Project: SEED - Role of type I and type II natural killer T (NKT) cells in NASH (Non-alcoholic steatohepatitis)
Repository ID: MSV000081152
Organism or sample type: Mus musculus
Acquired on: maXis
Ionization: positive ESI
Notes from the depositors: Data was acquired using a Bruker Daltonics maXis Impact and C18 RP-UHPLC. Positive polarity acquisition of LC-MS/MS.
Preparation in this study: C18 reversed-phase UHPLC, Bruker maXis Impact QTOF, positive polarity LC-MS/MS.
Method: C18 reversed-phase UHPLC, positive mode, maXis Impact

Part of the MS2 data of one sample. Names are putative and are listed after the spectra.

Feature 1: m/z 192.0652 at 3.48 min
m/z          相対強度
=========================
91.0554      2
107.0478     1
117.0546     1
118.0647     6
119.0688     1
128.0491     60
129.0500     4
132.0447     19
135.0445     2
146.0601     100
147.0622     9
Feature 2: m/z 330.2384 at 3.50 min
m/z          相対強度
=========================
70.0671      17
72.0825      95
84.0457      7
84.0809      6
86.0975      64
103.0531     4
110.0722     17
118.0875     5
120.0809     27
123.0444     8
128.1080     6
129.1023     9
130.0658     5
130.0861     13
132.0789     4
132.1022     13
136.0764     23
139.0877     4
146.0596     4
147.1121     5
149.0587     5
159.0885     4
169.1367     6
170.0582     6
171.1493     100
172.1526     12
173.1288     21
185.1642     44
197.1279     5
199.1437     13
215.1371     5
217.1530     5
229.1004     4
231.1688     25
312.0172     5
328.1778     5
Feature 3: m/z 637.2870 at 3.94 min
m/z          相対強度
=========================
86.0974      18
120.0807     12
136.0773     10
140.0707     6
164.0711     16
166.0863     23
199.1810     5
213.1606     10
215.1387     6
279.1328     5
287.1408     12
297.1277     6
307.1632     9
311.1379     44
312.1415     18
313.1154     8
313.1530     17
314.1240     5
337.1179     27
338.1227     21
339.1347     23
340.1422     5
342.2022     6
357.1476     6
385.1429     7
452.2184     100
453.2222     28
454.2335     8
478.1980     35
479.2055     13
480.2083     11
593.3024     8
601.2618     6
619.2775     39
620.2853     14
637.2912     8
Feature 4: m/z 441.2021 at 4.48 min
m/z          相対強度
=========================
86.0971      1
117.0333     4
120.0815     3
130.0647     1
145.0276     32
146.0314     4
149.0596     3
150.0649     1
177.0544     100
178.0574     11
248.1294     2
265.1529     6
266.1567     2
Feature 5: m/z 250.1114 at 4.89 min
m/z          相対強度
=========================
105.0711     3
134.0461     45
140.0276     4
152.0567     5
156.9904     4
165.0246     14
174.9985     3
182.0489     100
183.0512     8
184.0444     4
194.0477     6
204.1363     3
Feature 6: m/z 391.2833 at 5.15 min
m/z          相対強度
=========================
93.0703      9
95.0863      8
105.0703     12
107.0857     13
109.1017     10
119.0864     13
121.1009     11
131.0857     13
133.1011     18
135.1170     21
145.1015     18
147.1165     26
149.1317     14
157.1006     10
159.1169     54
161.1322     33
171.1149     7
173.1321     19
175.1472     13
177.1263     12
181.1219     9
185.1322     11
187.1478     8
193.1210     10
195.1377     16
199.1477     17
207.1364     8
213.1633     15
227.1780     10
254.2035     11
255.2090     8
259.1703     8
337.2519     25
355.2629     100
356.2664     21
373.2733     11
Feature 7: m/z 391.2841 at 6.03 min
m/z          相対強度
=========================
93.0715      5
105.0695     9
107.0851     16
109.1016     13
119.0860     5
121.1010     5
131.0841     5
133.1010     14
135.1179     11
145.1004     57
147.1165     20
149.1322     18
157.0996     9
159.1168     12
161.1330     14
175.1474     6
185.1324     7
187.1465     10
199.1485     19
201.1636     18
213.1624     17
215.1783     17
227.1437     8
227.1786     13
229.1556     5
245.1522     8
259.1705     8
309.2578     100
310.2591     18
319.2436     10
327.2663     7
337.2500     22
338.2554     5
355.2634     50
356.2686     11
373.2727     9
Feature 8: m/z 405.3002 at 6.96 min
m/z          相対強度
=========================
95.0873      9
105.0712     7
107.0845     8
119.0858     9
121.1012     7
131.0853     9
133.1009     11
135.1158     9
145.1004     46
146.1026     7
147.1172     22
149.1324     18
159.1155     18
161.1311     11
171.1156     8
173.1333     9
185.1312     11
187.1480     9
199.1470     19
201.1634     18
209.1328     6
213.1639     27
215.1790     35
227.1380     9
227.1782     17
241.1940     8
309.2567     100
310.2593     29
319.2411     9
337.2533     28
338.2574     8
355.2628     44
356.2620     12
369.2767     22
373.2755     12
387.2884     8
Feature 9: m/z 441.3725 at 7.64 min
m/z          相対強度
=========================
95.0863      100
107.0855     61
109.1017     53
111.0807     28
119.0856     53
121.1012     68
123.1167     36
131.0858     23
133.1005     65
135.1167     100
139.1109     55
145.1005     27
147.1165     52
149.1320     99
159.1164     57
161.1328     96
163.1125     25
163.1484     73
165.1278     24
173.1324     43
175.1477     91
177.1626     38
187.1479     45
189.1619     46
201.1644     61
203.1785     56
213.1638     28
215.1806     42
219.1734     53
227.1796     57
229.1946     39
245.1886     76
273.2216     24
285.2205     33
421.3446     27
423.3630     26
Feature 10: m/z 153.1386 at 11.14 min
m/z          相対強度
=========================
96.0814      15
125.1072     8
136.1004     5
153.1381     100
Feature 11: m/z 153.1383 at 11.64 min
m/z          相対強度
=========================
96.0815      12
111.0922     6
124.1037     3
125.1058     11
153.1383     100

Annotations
1 (192.0652): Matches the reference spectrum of (2-oxo-2,3-dihydro-1H-indol-3-yl)acetic acid. Formula C10H9NO3, ion [M+H]+, structure O=C(O)CC1C(O)=Nc2ccccc21. Could also be 2-oxo-1,2,3,4-tetrahydroquinoline-4-carboxylic acid (O=C1CC(C(=O)O)c2ccccc2N1).
Assigned peaks: 118.0647 C8H8N+ (loss of C2H2O3); 128.0491 C9H6N+ (loss of CH2O2 + H2O); 132.0447 C8H6NO+ (loss of C2H4O2); 146.0601 C9H8NO+ (loss of CH2O2)
2 (330.2384): C16H32N3O4+; most likely C16H31N3O4 as [M+H]+. No structure assigned.
Assigned peaks: 84.0809 C5H10N+; 123.0444 C7H7O2+; 129.1023 C6H13N2O+; 130.0658 C9H8N+; 130.0861 C6H12NO2+; 132.1022 C6H14NO2+; 136.0764 C8H10NO+; 146.0596 C9H8NO+; 147.1121 C6H15N2O2+; 171.1493 C9H19N2O+; 173.1288 C8H17N2O2+; 185.1642 C10H21N2O+; 197.1279 C10H17N2O2+; 199.1437 C10H19N2O2+
Candidates for C16H31N3O4 [M+H]+, with the chance of each: Val-Val-Ile, CCC(C)C(NC(=O)C(NC(=O)C(N)C(C)C)C(C)C)C(=O)O (0.30); Val-Val-Leu, CC(C)CC(NC(=O)C(NC(=O)C(N)C(C)C)C(C)C)C(=O)O (0.09); none of these (0.61)
3 (637.2870): C33H41N4O9+; most likely C33H40N4O9 as [M+H]+. No structure assigned.
Assigned peaks: 86.0974 C5H12N+; 140.0707 C7H10NO2+; 164.0711 C9H10NO2+; 166.0863 C9H12NO2+; 199.1810 C11H23N2O+; 213.1606 C11H21N2O2+; 215.1387 C10H19N2O3+; 279.1328 C14H19N2O4+; 287.1408 C19H17N3+•; 297.1277 C22H17O+; 311.1379 C18H19N2O3+; 313.1530 C15H23NO6+•; 314.1240 C14H20NO7+; 337.1179 C19H17N2O4+; 338.1227 C16H20NO7+; 339.1347 C19H19N2O4+; 342.2022 C16H28N3O5+; 357.1476 C24H21O3+; 385.1429 C25H21O4+; 452.2184 C25H30N3O5+; 454.2335 C25H32N3O5+; 478.1980 C26H28N3O6+; 479.2055 C28H31O7+; 480.2083 C23H32N2O9+•; 619.2775 C33H39N4O8+ (loss of H2O); 620.2853 C33H40N4O8+•; 637.2912 C33H41N4O9+ precursor
Candidates for C33H40N4O9 [M+H]+, with the chance of each: CC1=C(CCC(=O)O)C(=Cc2[nH]c(CC3NC(=O)C(C(O)CO)=C3C)c(C)c2CCC(=O)O)N=C1C=C1NC(=O)C(C)=C1CCO (in silico) (0.06); Cc1c(C=O)[nH]c(Cc2[nH]c3c(c2C)C(=O)C(C(=O)O)C3c2[nH]c(CC3NC(=O)C(CO)C3C)c(C)c2CCC(=O)O)c1CCO (in silico) (0.04); none of these (0.90)
4 (441.2021): [M+H]+ of C24H28N2O6: Diferuloyl putrescine, COc1cc(C=CC(=O)NCCCCNC(=O)C=Cc2ccc(O)c(OC)c2)ccc1O. Estimated probability 0.94.
Assigned peaks: 145.0276 C9H5O2+; 177.0544 C10H9O3+ feruloyl acylium
Candidates for C24H28N2O6 [M+H]+, with the chance of each: Diferuloyl putrescine, COc1cc(C=CC(=O)NCCCCNC(=O)C=Cc2ccc(O)c(OC)c2)ccc1O (0.94); none of these (0.06)
5 (250.1114): C11H16N5S+; most likely C11H15N5S as [M+H]+. No structure assigned. Estimated probability 0.98.
Assigned peaks: 134.0461 C5H4N5+; 182.0489 C6H8N5S+ (loss of C5H8)
Candidates for C11H15N5S [M+H]+, with the chance of each: N-(3-methylbut-2-enyl)-2-methylsulfanyl-7H-purin-6-amine, CSc1nc(NCC=C(C)C)c2[nH]cnc2n1 (0.34); none of these (0.66)
6 (391.2833): C24H39O4+; most likely C24H38O4 as [M+H]+. No structure assigned.
Assigned peaks: 93.0703 C7H9+; 95.0863 C7H11+; 105.0703 C8H9+; 107.0857 C8H11+; 109.1017 C8H13+; 119.0864 C9H11+; 121.1009 C9H13+; 131.0857 C10H11+; 133.1011 C10H13+; 135.1170 C10H15+; 145.1015 C11H13+; 147.1165 C11H15+; 149.1317 C11H17+; 157.1006 C12H13+; 159.1169 C12H15+; 161.1322 C12H17+; 173.1321 C13H17+; 175.1472 C13H19+; 177.1263 C12H17O+; 181.1219 C11H17O2+; 185.1322 C14H17+; 187.1478 C14H19+; 195.1377 C12H19O2+; 199.1477 C15H19+; 213.1633 C16H21+; 254.2035 C19H26+•; 337.2519 C24H33O+ (loss of 3 H2O); 355.2629 C24H35O2+ (loss of 2 H2O); 373.2733 C24H37O3+ (loss of H2O)
Candidates, with the chance of each: CC(CCC(=O)O)C1CCC2C3CC(=O)C4CC(O)CCC4(C)C3CCC12C as [M+H]+ (0.16); 3beta,7beta-Dihydroxychol-5-en-24-oic Acid, CC(CCC(=O)O)C1CCC2C3C(O)C=C4CC(O)CCC4(C)C3CCC12C as [M+H]+ (0.06); Muricholic acid, CC(CCC(=O)O)C1CCC2C3C(O)C(O)C4CC(O)CCC4(C)C3CCC12C as [M+H-H2O]+ (0.04); 12alpha-hydroxy-3-oxo-5beta-cholan-24-oate, CC(CCC(=O)O)C1CCC2C3CCC4CC(=O)CCC4(C)C3CC(O)C12C as [M+H]+ (0.04); none of these (0.70)
7 (391.2841): [M+H]+ of 12-Ketolithocholic acid (C24H38O4); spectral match. C1C(O)CCC2(C)C1CCC1C2CC(=O)C2(C)C(C(C)CCC(=O)O)CCC12.
Assigned peaks: 105.0695 C8H9+; 107.0851 C8H11+; 109.1016 C8H13+; 119.0860 C9H11+; 121.1010 C9H13+; 133.1010 C10H13+; 145.1004 C11H13+; 147.1165 C11H15+; 149.1322 C11H17+; 159.1168 C12H15+; 161.1330 C12H17+; 175.1474 C13H19+; 185.1324 C14H17+; 199.1485 C15H19+; 201.1636 C15H21+; 227.1786 C17H23+; 309.2578 C23H33+ (loss of CH6O4); 355.2634 C24H35O2+ (loss of 2 H2O); 373.2727 C24H37O3+ (loss of H2O)
8 (405.3002): C25H40O4, seen as [M+H]+. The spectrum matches methyl (3alpha)-3-hydroxy-12-oxocholan-24-oate, COC(=O)CCC(C)C1CCC2C3CCC4CC(O)CCC4(C)C3CC(=O)C12C (MSI level 2).
Assigned peaks: 107.0845 C8H11+; 119.0858 C9H11+; 121.1012 C9H13+; 131.0853 C10H11+; 133.1009 C10H13+; 135.1158 C10H15+; 145.1004 C11H13+; 147.1172 C11H15+; 149.1324 C11H17+; 173.1333 C13H17+; 187.1480 C14H19+; 201.1634 C15H21+; 209.1328 C16H17+; 213.1639 C16H21+; 215.1790 C16H23+; 309.2567 C23H33+ (loss of C2H8O4); 319.2411 C24H31+ (loss of CH10O4); 337.2533 C24H33O+ (loss of CH8O3); 355.2628 C24H35O2+ (loss of CH6O2); 387.2884 C25H39O3+ (loss of H2O)
9 (441.3725): Composition C30H49O2+; not identified further. Estimated probability 1.00.
Assigned peaks: 95.0863 C7H11+; 107.0855 C8H11+; 109.1017 C8H13+; 111.0807 C7H11O+; 119.0856 C9H11+; 121.1012 C9H13+; 123.1167 C9H15+; 131.0858 C10H11+; 133.1005 C10H13+; 135.1167 C10H15+; 139.1109 C9H15O+; 145.1005 C11H13+; 147.1165 C11H15+; 149.1320 C11H17+; 159.1164 C12H15+; 161.1328 C12H17+; 163.1125 C11H15O+; 163.1484 C12H19+; 165.1278 C11H17O+; 173.1324 C13H17+; 175.1477 C13H19+; 187.1479 C14H19+; 201.1644 C15H21+; 203.1785 C15H23+; 213.1638 C16H21+; 219.1734 C15H23O+; 227.1796 C17H23+; 229.1946 C17H25+; 273.2216 C19H29O+; 285.2205 C20H29O+; 423.3630 C30H47O+ (loss of H2O)
10 (153.1386): Composition C9H17N2+; not identified further.
Assigned peaks: 96.0814 C6H10N+ (loss of C3H7N); 125.1072 C7H13N2+ (loss of C2H4); 153.1381 C9H17N2+ precursor
11 (153.1383): Composition C9H17N2+; not identified further. Class: Azepanes.
Assigned peaks: 96.0815 C6H10N+ (loss of C3H7N); 111.0922 C6H11N2+ (loss of C3H6); 153.1383 C9H17N2+ precursor
